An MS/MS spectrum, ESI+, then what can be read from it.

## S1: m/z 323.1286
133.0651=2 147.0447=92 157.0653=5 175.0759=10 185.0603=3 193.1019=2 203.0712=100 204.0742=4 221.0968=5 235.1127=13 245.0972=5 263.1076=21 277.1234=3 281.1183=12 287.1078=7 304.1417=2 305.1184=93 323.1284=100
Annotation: Level 4: C20H19O4+. Observed at 3.1 min.
Peak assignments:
147.0447 C9H7O2+ (loss of C11H12O2)
157.0653 C11H9O+ (loss of C9H10O3)
175.0759 C11H11O2+ (loss of C9H8O2)
203.0712 C12H11O3+ (loss of C8H8O)
221.0968 C16H13O+ (loss of C4H6O3)
235.1127 C17H15O+ (loss of C3H4O3)
245.0972 C18H13O+ (loss of C2H6O3)
263.1076 C18H15O2+ (loss of C2H4O2)
281.1183 C18H17O3+ (loss of C2H2O)
287.1078 C20H15O2+ (loss of 2 H2O)
305.1184 C20H17O3+ (loss of H2O)
323.1284 precursor

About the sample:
Mass spectrometer: LTQ Velos ETD
Sample: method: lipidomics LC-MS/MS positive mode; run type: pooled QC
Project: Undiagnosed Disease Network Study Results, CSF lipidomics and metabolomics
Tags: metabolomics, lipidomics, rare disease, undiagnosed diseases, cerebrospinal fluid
